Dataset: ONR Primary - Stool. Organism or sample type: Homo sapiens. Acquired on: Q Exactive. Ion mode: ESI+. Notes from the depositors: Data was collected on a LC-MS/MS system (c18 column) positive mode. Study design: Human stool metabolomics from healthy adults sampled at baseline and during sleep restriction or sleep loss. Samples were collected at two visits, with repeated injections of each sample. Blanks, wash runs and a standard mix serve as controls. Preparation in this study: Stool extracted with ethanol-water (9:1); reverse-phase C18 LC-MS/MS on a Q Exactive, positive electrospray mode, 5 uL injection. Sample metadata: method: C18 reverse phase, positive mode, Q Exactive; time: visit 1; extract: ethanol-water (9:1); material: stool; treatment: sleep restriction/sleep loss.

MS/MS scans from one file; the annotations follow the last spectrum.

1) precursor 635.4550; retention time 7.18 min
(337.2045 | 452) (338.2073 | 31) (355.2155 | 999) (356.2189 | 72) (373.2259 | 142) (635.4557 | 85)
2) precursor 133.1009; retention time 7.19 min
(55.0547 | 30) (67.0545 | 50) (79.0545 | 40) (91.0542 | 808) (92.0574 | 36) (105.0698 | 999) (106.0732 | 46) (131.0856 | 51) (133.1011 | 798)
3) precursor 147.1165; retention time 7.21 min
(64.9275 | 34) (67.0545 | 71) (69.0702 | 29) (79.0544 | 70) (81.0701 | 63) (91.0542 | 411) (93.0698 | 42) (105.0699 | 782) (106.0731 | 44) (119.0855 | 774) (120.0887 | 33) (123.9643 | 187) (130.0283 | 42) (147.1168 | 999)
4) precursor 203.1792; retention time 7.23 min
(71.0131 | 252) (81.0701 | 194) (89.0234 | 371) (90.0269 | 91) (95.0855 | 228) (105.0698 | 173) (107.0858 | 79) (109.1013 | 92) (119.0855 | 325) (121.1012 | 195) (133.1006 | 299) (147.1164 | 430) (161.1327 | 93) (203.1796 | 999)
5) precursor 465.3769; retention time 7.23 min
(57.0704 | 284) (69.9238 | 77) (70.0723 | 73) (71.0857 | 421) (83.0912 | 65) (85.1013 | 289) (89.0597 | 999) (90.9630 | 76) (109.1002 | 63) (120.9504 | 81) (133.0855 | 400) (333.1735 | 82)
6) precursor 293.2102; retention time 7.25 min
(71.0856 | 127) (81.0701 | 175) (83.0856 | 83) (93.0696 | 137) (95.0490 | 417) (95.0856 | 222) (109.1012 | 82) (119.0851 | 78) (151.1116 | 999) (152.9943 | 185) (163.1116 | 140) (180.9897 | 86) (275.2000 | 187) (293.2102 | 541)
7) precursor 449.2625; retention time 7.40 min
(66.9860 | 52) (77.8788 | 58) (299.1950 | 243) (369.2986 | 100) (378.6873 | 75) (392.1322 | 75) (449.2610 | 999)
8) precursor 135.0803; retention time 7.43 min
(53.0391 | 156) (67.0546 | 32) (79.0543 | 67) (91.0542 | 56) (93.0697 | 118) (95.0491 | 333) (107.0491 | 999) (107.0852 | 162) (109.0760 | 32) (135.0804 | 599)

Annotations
1 (635.4550): Unknown.
2 (133.1009): Composition C10H13+; not identified further.
Assigned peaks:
133.1011 = precursor
105.0698 = C8H9+
91.0542 = C7H7+
79.0545 = C6H7+
67.0545 = C5H7+
3 (147.1165): Composition C11H15+; not identified further.
Assigned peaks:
147.1168 = precursor
119.0855 = C9H11+
105.0699 = C8H9+
93.0698 = C7H9+
91.0542 = C7H7+
81.0701 = C6H9+
79.0544 = C6H7+
67.0545 = C5H7+
4 (203.1792): Composition C15H23+; not identified further.
Assigned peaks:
203.1796 = precursor
161.1327 = C12H17+
147.1164 = C11H15+
133.1006 = C10H13+
121.1012 = C9H13+
119.0855 = C9H11+
109.1013 = C8H13+
107.0858 = C8H11+
105.0698 = C8H9+
95.0855 = C7H11+
81.0701 = C6H9+
5 (465.3769): Ion C25H53O7+, likely [M+H]+ of C25H52O7; structure open. Class: Organooxygen compounds.
Assigned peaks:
109.1002 = C8H13+
85.1013 = C6H13+
71.0857 = C5H11+
57.0704 = C4H9+
Structure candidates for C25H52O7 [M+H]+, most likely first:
0.30 CCCCCCCCCCCCCOCCOCCOCCOCCOCCOCCO
0.12 CC(C)CCCCCCCCCCOCCOCCOCCOCCOCCOCCO
0.58 something else
6 (293.2102): Composition C18H29O3+; not identified further.
Assigned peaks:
293.2102 = precursor
275.2000 = C18H27O2+
163.1116 = C11H15O+
151.1116 = C10H15O+
119.0851 = C9H11+
109.1012 = C8H13+
95.0856 = C7H11+
95.0490 = C6H7O+
93.0696 = C7H9+
83.0856 = C6H11+
81.0701 = C6H9+
71.0856 = C5H11+
7 (449.2625): Unassigned.
8 (135.0803): Composition C9H11O+; not identified further. Class: Phenol ethers.
Assigned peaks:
135.0804 = precursor
107.0852 = C8H11+
107.0491 = C7H7O+
95.0491 = C6H7O+
93.0697 = C7H9+
91.0542 = C7H7+
79.0543 = C6H7+
53.0391 = C4H5+
